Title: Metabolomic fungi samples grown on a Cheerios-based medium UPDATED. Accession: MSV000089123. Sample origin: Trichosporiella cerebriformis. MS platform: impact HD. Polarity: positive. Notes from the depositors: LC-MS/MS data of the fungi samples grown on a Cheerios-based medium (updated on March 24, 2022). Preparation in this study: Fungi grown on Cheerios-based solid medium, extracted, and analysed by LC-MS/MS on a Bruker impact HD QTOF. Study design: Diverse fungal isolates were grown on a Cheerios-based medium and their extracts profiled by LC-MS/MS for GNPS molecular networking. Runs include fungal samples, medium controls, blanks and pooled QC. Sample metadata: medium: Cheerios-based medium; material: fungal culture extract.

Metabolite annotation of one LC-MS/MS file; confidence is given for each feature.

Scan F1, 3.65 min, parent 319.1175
strong (>30%): 175.0381 [C10H7O3+ loss of C7H12O3] 193.0484 [C10H9O4+ loss of C7H10O2] 205.0490 [C11H9O4+ loss of C6H10O2]
medium (5-30%): 101.0586 [C5H9O2+] 119.0485 [C8H7O+] 147.0442 [C9H7O2+ loss of C8H12O4] 176.0405 206.0530 207.0647 [C11H11O4+ loss of C6H8O2] 215.1056 [C14H15O2+ loss of C3H4O4] 245.0781 [C14H13O4+ loss of C3H6O2] 273.1128 283.0944 [C17H15O4+ loss of 2 H2O] 301.1071 [C17H17O5+ loss of H2O]
Call: C17H19O6+; most likely C17H18O6 as [M+H]+. No structure assigned. Estimated probability 0.76.
Ranked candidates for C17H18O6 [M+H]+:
  CC(=CCc1c(O)c2c(c(C)c1C=O)COC2=O)CCC(=O)O, p=0.10
  something else, p=0.90

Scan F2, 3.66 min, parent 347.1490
strong (>30%): 163.0748 [C10H11O2+ loss of C9H12O4] 191.0700 [C11H11O3+ loss of C8H12O3] 219.0655 [C12H11O4+ loss of C7H12O2]
medium (5-30%): 161.0566 164.0791 175.0744 [C11H11O2+ loss of C8H12O4] 177.0526 [C10H9O3+ loss of C9H14O3] 179.0337 [C9H7O4+ loss of C10H16O2] 189.0540 [C11H9O3+ loss of C8H14O3] 192.0733 203.0698 [C12H11O3+ loss of C7H12O3] 207.0646 [C11H11O4+ loss of C8H12O2] 227.0704 229.0859
Call: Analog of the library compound (COc1cc(O)c2c(c1)C=CCC(=O)C(O)C(O)CCCC(C)OC2=O); mass difference -18.0106, -H2O. (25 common, 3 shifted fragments) Ion formula C19H23O6+. The link is tentative.

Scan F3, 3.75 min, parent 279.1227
strong (>30%): 131.0483 [C9H7O+ loss of C6H12O4] 145.1004 [C11H13+ loss of C4H6O5] 173.0956 [C12H13O+ loss of C3H6O4] 177.0904 [C11H13O2+ loss of C4H6O3] 201.0903 [C13H13O2+ loss of C2H6O3] 219.1011 [C13H15O3+ loss of C2H4O2]
medium (5-30%): 105.0690 [C8H9+ loss of C7H10O5] 130.0767 131.0841 [C10H11+ loss of C5H8O5] 145.0643 [C10H9O+ loss of C5H10O4] 149.0951 [C10H13O+ loss of C5H6O4] 158.0711 [C11H10O+•] 159.0800 [C11H11O+ loss of C4H8O4] 191.1065 [C12H15O2+ loss of C3H4O3]
Call: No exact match. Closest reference: Eremofortin A, CC(=O)OC1C2OC2C2=CC(=O)C3(CC2(C)C1C)OC3(C)C ([M+H]+ 307.1540), shifted by -28.0313 (-C2H4). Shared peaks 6, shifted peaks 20. Formula C15H18O5, [M+H]+. The formula is firmer than the structure.

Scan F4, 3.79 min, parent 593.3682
strong (>30%): 253.1951 [C19H25+] 575.3580 [C33H51O8+ loss of H2O]
medium (5-30%): 109.1009 [C8H13+] 123.0430 157.0992 159.1139 197.0792 [C10H13O4+] 254.2027 [C19H26+•] 271.2024 309.1659 311.1469 [C16H23O6+] 433.2574 [C25H37O6+ loss of C8H16O3] 434.2678 576.3679
Call: C33H53O9+; most likely C33H52O9 as [M+H]+. No structure assigned. Class: Steroids and steroid derivatives. Estimated probability 0.92.

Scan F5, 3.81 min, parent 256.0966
strong (>30%): 91.0538 [C7H7+ loss of C8H7NO3] 193.0881 [C14H11N+•] 194.0955 [C14H12N+ loss of CH2O3] 238.0861 [C15H12NO2+ loss of H2O]
medium (5-30%): 152.0611 165.0699 [C13H9+ loss of C2H5NO3] 167.0845 [C13H11+ loss of C2H3NO3] 192.0790 [C14H10N+ loss of CH2O2 + H2O] 195.0989 220.0753 [C15H10NO+ loss of 2 H2O] 239.0900
weak (<5%): 92.0568 116.0488 [C8H6N+ loss of C7H8O3] 117.0552
Call: C15H14NO3+; most likely C15H13NO3 as [M+H]+. No structure assigned. Estimated probability 0.99.
Ranked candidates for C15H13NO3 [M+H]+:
  4-(phenacylamino)benzoic acid, O=C(O)c1ccc(NCC(=O)c2ccccc2)cc1, p=0.41
  O=C(O)c1ccc2c(c1)NC(O)c1ccccc1C2, p=0.16
  something else, p=0.43

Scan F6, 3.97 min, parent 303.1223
strong (>30%): 159.0436 [C10H7O2+ loss of C7H12O3] 177.0541 [C10H9O3+ loss of C7H10O2] 207.0646 [C11H11O4+ loss of C6H8O]
medium (5-30%): 160.0465 195.0646 [C10H11O4+ loss of C7H8O] 208.0676
weak (<5%): 91.0537 103.0521 109.0649 123.0805 131.0474 135.0789 178.0576 179.0692
Call: The ion is C17H19O5+. Class: Isocoumarans. Estimated probability 1.00.

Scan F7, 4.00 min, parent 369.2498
strong (>30%): 86.0960 [C5H12N+] 157.1326 [C8H17N2O+] 185.1281 [C9H17N2O2+ loss of C9H16N2O2] 199.1802 [C11H23N2O+ loss of C7H10N2O3] 227.1763
medium (5-30%): 87.0991 115.0863 [C5H11N2O+] 123.0788 143.0804 [C6H11N2O2+] 158.1347 183.1465 186.1320 200.1842 256.1671
Call: The ion is C18H33N4O4+. Class: Carboxylic acids and derivatives. Estimated probability 0.97.

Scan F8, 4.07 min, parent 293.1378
strong (>30%): 159.0422 [C10H7O2+ loss of C6H14O3] 177.0548 [C10H9O3+ loss of C6H12O2] 207.0650 [C11H11O4+ loss of C5H10O]
medium (5-30%): 91.0555 97.0630 123.0786 160.0444 179.0689 [C10H11O3+ loss of C6H10O2] 208.0683 219.0652 [C12H11O4+ loss of C4H10O] 220.1091 248.1053 275.1269 [C16H19O4+ loss of H2O]
weak (<5%): 139.0755 [C8H11O2+ loss of C8H10O3]
Call: C16H21O5+; most likely C16H20O5 as [M+H]+. No structure assigned. Estimated probability 0.93.
Ranked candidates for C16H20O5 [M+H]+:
  COCC(C)=CCc1c(O)c2c(c(C)c1OC)COC2=O, p=0.13
  COc1c(C)c2c(c(O)c1CCC(C)C(C)=O)C(=O)OC2, p=0.08
  COc1c(C)c2c(c(O)c1CC=C(C)CCO)C(=O)OC2 (in silico), p=0.06
  something else, p=0.73

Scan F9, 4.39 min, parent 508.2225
strong (>30%): 105.0325 [C7H5O+] 117.0692 [C9H9+] 238.1223 [C16H16NO+] 239.1180 [C15H15N2O+] 257.1278 [C15H17N2O2+]
medium (5-30%): 106.0290 [C6H4NO+] 123.0552 [C6H7N2O+] 123.0796 224.1061 [C15H14NO+] 225.1040 240.1206 252.1006 [C16H14NO2+] 258.1300
weak (<5%): 91.0542
Call: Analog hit: Asperphenamate | O=C(NC(COC(=O)C(Cc1ccccc1)NC(=O)c1ccccc1)Cc1ccccc1)c1ccccc1 | [M+H]+ | delta +0.9952 | +N -CH. (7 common, 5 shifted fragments) That gives C31H29N3O4 ([M+H]+). The formula is firmer than the structure.

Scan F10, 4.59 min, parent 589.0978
strong (>30%): 231.0282 [C12H7O5+] 247.0608 259.0602 [C14H11O5+] 287.0545 [C15H11O6+] 313.0349 [C16H9O7+] 441.0610 [C25H13O8+ loss of C5H8O5] 442.0664 [C25H14O8+•] 469.0565 470.0638 [C26H14O9+•] 483.0724 511.0667 [C28H15O10+ loss of C2H6O3] 571.0873 [C30H19O12+ loss of H2O]
medium (5-30%): 512.0703 589.0983 [C30H21O13+ (precursor)]
Call: The ion is C30H21O13+. Class: Naphthopyrans. Estimated probability 0.99.

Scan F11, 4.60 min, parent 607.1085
strong (>30%): 215.0338 [C12H7O4+] 231.0288 [C12H7O5+] 243.0287 [C13H7O5+] 247.0603 [C13H11O5+] 259.0599 [C14H11O5+] 275.0555 [C14H11O6+] 287.0548 [C15H11O6+] 313.0346 [C16H9O7+] 589.0980 [C30H21O13+ loss of H2O]
medium (5-30%): 288.0602 289.0684 441.0582 [C25H13O8+ loss of C5H10O6] 469.0568 [C19H17O14+ loss of C11H6] 571.0891
Call: C30H22O14, [M+H]+: Xanthoepocin 130120 or an isomer (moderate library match). c12cc(C)oc(=O)c1c(O)c1c(c2)C(=O)C2(OC)OC2(C23OC2(OC)C(=O)c2cc4cc(C)oc(=O)c4c(O)c2C3O)C1O

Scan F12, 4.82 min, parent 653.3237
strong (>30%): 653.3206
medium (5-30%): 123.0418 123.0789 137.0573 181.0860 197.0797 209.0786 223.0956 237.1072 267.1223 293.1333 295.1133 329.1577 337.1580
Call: No confident match or formula.

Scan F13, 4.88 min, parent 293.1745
strong (>30%): 95.0849 [C7H11+ loss of C10H14O4] 105.0694 [C8H9+ loss of C9H16O4] 107.0856 [C8H11+ loss of C9H14O4] 119.0852 [C9H11+ loss of C8H14O4] 131.0851 [C10H11+ loss of C7H14O4] 133.1005 [C10H13+ loss of C7H12O4] 145.1008 [C11H13+ loss of C6H12O4] 147.1163 [C11H15+ loss of C6H10O4] 159.1175 187.1479 [C14H19+ loss of C3H6O4] 233.1537 [C15H21O2+ loss of C2H4O2]
medium (5-30%): 93.0693 [C7H9+] 121.1009 [C9H13+ loss of C8H12O4] 175.1494
Call: The ion is C17H25O4+. Estimated probability 1.00.

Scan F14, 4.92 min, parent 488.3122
strong (>30%): 120.0802 [C8H10N+] 139.1099 146.0957 [C10H12N+] 258.1850 [C17H24NO+] 259.1856
medium (5-30%): 95.0857 [C7H11+] 97.0645 [C6H9O+] 132.1017 [C6H14NO2+] 209.0781 [C9H11N3O3+•] 276.1959 [C17H26NO2+] 286.1890 [C17H24N3O+] 304.1898 [C18H26NO3+ loss of C9H16N2O2] 305.1832 [C17H25N2O3+ loss of C10H17NO2] 353.1750
Call: C27H42N3O5+; most likely C27H41N3O5 as [M+H]+. No structure assigned. Estimated probability 0.93.
Ranked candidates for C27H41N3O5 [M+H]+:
  Beauveriolide III, CCCCC(C)C1CC(O)=NC(Cc2ccccc2)C(O)=NC(C)C(O)=NC(C(C)CC)C(=O)O1, p=0.23
  Beauverolide I, CCCCC(C)C1CC(=O)NC(Cc2ccccc2)C(=O)NC(C)C(=O)NC(CC(C)C)C(=O)O1, p=0.13
  something else, p=0.64

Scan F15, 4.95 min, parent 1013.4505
strong (>30%): 238.1229 [C16H16NO+] 256.1329 [C16H18NO2+]
medium (5-30%): 224.1064 [C15H14NO+] 239.1264 252.1017 [C16H14NO2+] 257.1372 292.0890 513.2401 [C36H33O3+] 529.2118 530.2148
weak (<5%): 134.0960 [C9H12N+] 225.1082 253.1055 509.2708
Call: The ion is C64H61N4O8+. Estimated probability 0.95.
Ranked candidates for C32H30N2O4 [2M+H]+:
  Asperphenamate, O=C(NC(COC(=O)C(Cc1ccccc1)NC(=O)c1ccccc1)Cc1ccccc1)c1ccccc1, p=0.30
  Aurantiamide benzoate, O=C(NC(Cc1ccccc1)C(=O)NC(COC(=O)c1ccccc1)Cc1ccccc1)c1ccccc1, p=0.06
  something else, p=0.64

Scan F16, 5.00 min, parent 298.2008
strong (>30%): 168.0656 [C8H10NO3+ loss of C8H18O] 186.0759 [C8H12NO4+ loss of C8H16]
medium (5-30%): 83.0486 [C5H7O+] 95.0850 [C7H11+] 109.0999 [C8H13+ loss of C8H15NO4] 123.0429 123.0800 137.0948 [C9H13O+ loss of C7H15NO3] 141.0539 [C7H9O3+ loss of C9H19NO] 142.0842 154.0842 198.1121 [C10H16NO3+ loss of C6H12O] 280.1888 [C16H26NO3+ loss of H2O]
weak (<5%): 140.0701 [C7H10NO2+ loss of C9H18O2]
Call: C16H28NO4+; most likely C16H27NO4 as [M+H]+. No structure assigned. Estimated probability 0.94.

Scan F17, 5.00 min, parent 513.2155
strong (>30%): 95.0488 [C6H7O+] 179.0331 [C9H7O4+] 181.0486 [C9H9O4+] 219.0995 [C13H15O3+] 247.0964 [C14H15O4+] 249.1115 [C14H17O4+] 265.1056 [C14H17O5+]
medium (5-30%): 123.0411 137.0585 181.0837 197.0452 207.0657 217.0851 [C13H13O3+] 231.0974
Call: The ion is C28H33O9+. Estimated probability 0.99.
Ranked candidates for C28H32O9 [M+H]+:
  Bisvertinolone, CC=CC=CC(=O)C1=C(O)C2(C)C3C(C(=O)C=CC=CC)=C(O)C(C)=C(O)C3(C)OC2(O)C(C)(O)C1=O, p=0.29
  something else, p=0.71

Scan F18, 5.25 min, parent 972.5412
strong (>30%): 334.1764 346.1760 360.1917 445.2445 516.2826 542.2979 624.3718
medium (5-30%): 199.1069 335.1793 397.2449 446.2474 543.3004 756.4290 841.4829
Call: No confident match or formula.

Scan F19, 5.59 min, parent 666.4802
strong (>30%): 185.1281 [C9H17N2O2+] 266.2462 [C17H32NO+] 294.2433 [C18H32NO2+] 312.2543 [C21H32N2+•] 365.3173 [C27H41+] 393.3118 [C23H41N2O3+] 411.3233 [C28H43O2+] 506.3956
medium (5-30%): 72.0806 [C4H10N+] 86.0958 [C5H12N+] 126.0912 [C7H12NO+] 161.0906 [C6H13N2O3+] 237.2200 [C16H29O+] 394.3143
Call: C35H64N5O7+; most likely C35H63N5O7 as [M+H]+. No structure assigned. Estimated probability 0.99.
Ranked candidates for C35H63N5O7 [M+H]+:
  CC(C)CCCCC(C)(C)CCCC1CC(=O)NCC(=O)NC(C(C)C)C(=O)NC(CC(C)C)C(=O)NC(C)C(=O)NC(C)C(=O)O1, p=0.15
  CCCCCCCC(C)CC(C)C1OC(=O)C(C)NC(=O)C(C)NC(=O)C(CC(C)C)NC(=O)C(C(C)C)NC(=O)CNC(=O)C1C (in silico), p=0.07
  something else, p=0.78

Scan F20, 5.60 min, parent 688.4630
strong (>30%): 688.4608 [C35H63N5NaO7+ (precursor)]
medium (5-30%): 97.0646 [C6H9O+] 113.0606 123.0408 137.0565 177.0878 [C9H14NaO2+] 179.1035 [C9H16NaO2+] 181.0842 197.0802 237.1105 295.1490 329.1553 385.1809 [C18H26N4NaO4+] 387.1999 [C18H28N4NaO4+]
Call: C35H63N5NaO7+; most likely C35H63N5O7 as [M+Na]+. No structure assigned. This ion alone may not settle the call. Estimated probability 0.92.

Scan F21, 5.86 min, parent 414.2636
strong (>30%): 140.0345 [C6H6NO3+] 144.0644 [C6H10NO3+] 159.1164 [C12H15+] 170.0440 [C7H8NO4+] 173.1315 [C13H17+] 188.0550 196.0971 [C10H14NO3+] 215.1786 [C16H23+ loss of C9H13NO4]
medium (5-30%): 105.0700 [C8H9+] 121.1012 [C9H13+] 135.1158 [C10H15+] 149.1303 396.2598 414.2660 [C25H36NO4+ (precursor)]
Call: C25H36NO4+; most likely C25H35NO4 as [M+H]+. No structure assigned. Estimated probability 0.94.
Ranked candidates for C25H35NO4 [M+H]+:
  Phomasetin, CC=CC=CC1C(C)=CC2CC(C)CCC2C1(C)C(O)=C1C(=O)C(CO)N(C)C1=O, p=0.48
  Coniosetin, CC=CC=CC1C(C)=CC2CC(C)CCC2C1(C)C(O)=C1C(=O)C(C(C)O)N=C1O, p=0.16
  something else, p=0.36
